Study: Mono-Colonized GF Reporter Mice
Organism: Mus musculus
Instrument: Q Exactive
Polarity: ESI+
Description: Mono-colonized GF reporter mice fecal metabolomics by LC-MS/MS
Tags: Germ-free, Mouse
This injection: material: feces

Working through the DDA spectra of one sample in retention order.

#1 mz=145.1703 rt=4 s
145.170 (int. 0.04)[C8H21N2+ precursor] 128.144 (int. 0.04) 123.965 (int. 0.04) 122.020 (int. 0.46) 121.966 (int. 0.15) 118.968 (int. 0.04) 115.119 (int. 0.04) 101.116 (int. 0.10) 100.112 (int. 1.00)[C6H14N+ loss of C2H7N] 100.076 (int. 0.04) 99.044 (int. 0.04) 98.097 (int. 0.03) 97.008 (int. 0.03) 84.960 (int. 0.08) 72.081 (int. 0.13)[C4H10N+ loss of C4H11N] 58.066 (int. 0.09)[C3H8N+ loss of C5H13N]
What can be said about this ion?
C8H21N2+; most likely C8H20N2 as [M+H]+. No structure assigned. Likely class: Organonitrogen compounds. (p = 0.93)

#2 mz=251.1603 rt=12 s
251.160 (int. 0.44)[C10H23N2O5+ precursor] 234.134 (int. 0.08)[C10H20NO5+ loss of NH3] 233.150 (int. 0.15)[C10H21N2O4+ loss of H2O] 217.127 (int. 0.06) 216.123 (int. 0.28)[C10H18NO4+ loss of H2O + NH3] 215.139 (int. 0.18)[C10H19N2O3+ loss of 2 H2O] 199.116 (int. 0.04) 198.113 (int. 0.31)[C10H16NO3+ loss of 2 H2O + NH3] 89.107 (int. 0.03) 84.081 (int. 0.10)[C5H10N+ loss of C5H13NO5] 72.081 (int. 1.00)[C4H10N+ loss of C6H13NO5] 70.065 (int. 0.05)[C4H8N+ loss of C6H15NO5]
Annotation?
C10H23N2O5+; most likely C10H22N2O5 as [M+H]+. No structure assigned. Likely class: Organooxygen compounds. (p = 0.99).
Candidates for C10H22N2O5 [M+H]+, with the chance of each: NCCCCNCC(=O)C(O)C(O)C(O)CO (in silico) (0.05); NCCCCNC1C(O)OC(CO)C(O)C1O (in silico) (0.04); NCCCCNCC1(O)OC(CO)C(O)C1O (in silico) (0.04); NCCCCNC(C=O)C(O)C(O)C(O)CO (in silico) (0.03); other (0.84)

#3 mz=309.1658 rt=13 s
309.166 (int. 0.51)[C12H25N2O7+ precursor] 291.155 (int. 0.36)[C12H23N2O6+ loss of H2O] 274.148 (int. 0.08) 273.145 (int. 0.48)[C12H21N2O5+ loss of 2 H2O] 251.114 (int. 0.25) 242.926 (int. 0.10) 226.127 (int. 0.11) 225.124 (int. 0.85)[C11H17N2O3+ loss of CH8O4] 178.098 (int. 0.09) 174.938 (int. 0.30) 158.964 (int. 0.10) 130.087 (int. 0.62)[C6H12NO2+ loss of C6H13NO5] 128.071 (int. 0.85)[C6H10NO2+ loss of C6H15NO5] 110.060 (int. 0.14)[C6H8NO+ loss of C6H17NO6] 106.951 (int. 0.68) 90.977 (int. 0.25) 84.081 (int. 1.00)[C5H10N+] 81.034 (int. 0.13)[C5H5O+]
Which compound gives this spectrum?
Level 3: C12H24N2O7 | [M+H]+ | fructosyl-lysine or isomer | NC(CCCCNCC(=O)C(O)C(O)C(O)CO)C(=O)O

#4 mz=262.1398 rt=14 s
262.140 (int. 0.72)[C10H20N3O5+ precursor] 245.113 (int. 0.22)[C10H17N2O5+ loss of NH3] 244.129 (int. 0.11)[C10H18N3O4+ loss of H2O] 205.069 (int. 0.23) 199.108 (int. 0.39)[C9H15N2O3+ loss of CH5NO2] 198.124 (int. 0.11)[C9H16N3O2+ loss of CH2O2 + H2O] 182.082 (int. 0.10)[C9H12NO3+ loss of CH8N2O2] 164.930 (int. 0.34) 147.113 (int. 0.70)[C6H15N2O2+ loss of C4H5NO3] 139.087 (int. 0.09)[C7H11N2O+ loss of C3H9NO4] 130.087 (int. 0.45)[C6H12NO2+ loss of C4H8N2O3] 130.050 (int. 0.09)[C5H8NO3+ loss of C5H12N2O2] 129.103 (int. 0.26)[C6H13N2O+ loss of C4H7NO4] 88.039 (int. 0.06)[C3H6NO2+ loss of C7H14N2O3] 84.081 (int. 1.00)[C5H10N+ loss of C5H10N2O5] 82.945 (int. 0.40) 80.948 (int. 0.51) 70.029 (int. 0.08)[C3H4NO+ loss of C7H16N2O4]
Annotation?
C10H20N3O5+; most likely C10H19N3O5 as [M+H]+. No structure assigned. Likely class: Carboxylic acids and derivatives. (p = 1.00)

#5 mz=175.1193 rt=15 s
175.119 (int. 0.95)[C6H15N4O2+ precursor] 158.093 (int. 0.24)[C6H12N3O2+ loss of NH3] 157.061 (int. 0.06) 130.098 (int. 0.29)[C5H12N3O+ loss of CH3NO] 130.050 (int. 0.07) 128.071 (int. 0.07) 116.071 (int. 0.83)[C5H10NO2+ loss of CH5N3] 115.058 (int. 0.06) 114.055 (int. 0.22) 112.087 (int. 0.09)[C5H10N3+ loss of CH5NO2] 112.076 (int. 0.08) 98.060 (int. 0.12) 87.044 (int. 0.12) 84.045 (int. 0.06) 72.081 (int. 0.10)[C4H10N+ loss of C2H5N3O2] 71.069 (int. 0.05) 70.065 (int. 1.00)[C4H8N+ loss of C2H7N3O2] 60.056 (int. 0.79)
Annotation?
[M+H]+ of C6H14N4O2. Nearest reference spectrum Arginine, N=C(N)NCCCC(N)C(=O)O; the fit is partial, so an isomer is as likely.

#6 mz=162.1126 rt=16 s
162.113 (int. 1.00)[C7H16NO3+ precursor] 144.066 (int. 0.05) 126.055 (int. 0.03) 120.066 (int. 0.04)[C4H10NO3+ loss of C3H6] 116.071 (int. 0.08)[C5H10NO2+ loss of C2H6O] 112.087 (int. 0.05) 103.039 (int. 0.19)[C4H7O3+ loss of C3H9N] 102.091 (int. 0.13)[C5H12NO+ loss of C2H4O2] 102.055 (int. 0.05)[C4H8NO2+ loss of C3H8O] 98.060 (int. 0.04)[C5H8NO+ loss of C2H8O2] 90.055 (int. 0.04)[C3H8NO2+ loss of C4H8O] 85.029 (int. 0.05)[C4H5O2+ loss of C3H11NO] 84.081 (int. 0.04)[C5H10N+ loss of C2H6O3] 84.045 (int. 0.08)[C4H6NO+ loss of C3H10O2] 74.060 (int. 0.04)[C3H8NO+ loss of C4H8O2] 73.065 (int. 0.03)[C4H9O+ loss of C3H7NO2] 70.065 (int. 0.27)[C4H8N+ loss of C3H8O3] 60.081 (int. 0.15)[C3H10N+ loss of C4H6O3]
What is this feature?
The ion is C7H16NO3+. (p = 1.00)

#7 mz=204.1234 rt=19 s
204.124 (int. 0.66)[C9H18NO4+ precursor] 159.113 (int. 0.54) 159.077 (int. 0.32) 158.129 (int. 0.47) 144.102 (int. 0.33)[C7H14NO2+ loss of C2H4O2] 144.066 (int. 0.26)[C6H10NO3+ loss of C3H8O] 134.082 (int. 0.26)[C5H12NO3+ loss of C4H6O] 129.103 (int. 0.42) 128.071 (int. 0.24)[C6H10NO2+ loss of C3H8O2] 126.055 (int. 0.32)[C6H8NO2+ loss of C3H10O2] 118.086 (int. 0.65)[C5H12NO2+ loss of C4H6O2] 90.055 (int. 0.32)[C3H8NO2+ loss of C6H10O2] 85.029 (int. 0.98)[C4H5O2+ loss of C5H13NO2] 84.081 (int. 0.99)[C5H10N+ loss of C4H8O4] 72.081 (int. 0.47)[C4H10N+ loss of C5H8O4] 70.065 (int. 0.42)[C4H8N+ loss of C5H10O4] 70.029 (int. 0.26)[C3H4NO+ loss of C6H14O3] 60.045 (int. 1.00)[C2H6NO+ loss of C7H12O3]
Best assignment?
The ion is C9H18NO4+. (p = 0.95)

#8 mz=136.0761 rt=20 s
136.076 (int. 1.00)[C8H10NO+ precursor] 128.951 (int. 0.05) 121.065 (int. 0.07) 120.081 (int. 0.03) 120.053 (int. 0.05) 119.049 (int. 0.69)[C8H7O+ loss of NH3] 118.065 (int. 0.03) 110.035 (int. 0.06) 109.065 (int. 0.04)[C7H9O+ loss of HCN] 107.049 (int. 0.03) 96.044 (int. 0.04)[C5H6NO+ loss of C3H4] 95.060 (int. 0.10) 94.040 (int. 0.04) 92.058 (int. 0.07) 91.054 (int. 0.92)[C7H7+ loss of CH3NO] 81.070 (int. 0.03) 71.049 (int. 0.03)
Identity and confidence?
The ion is C8H10NO+. May be an in-source fragment. (p = 1.00)
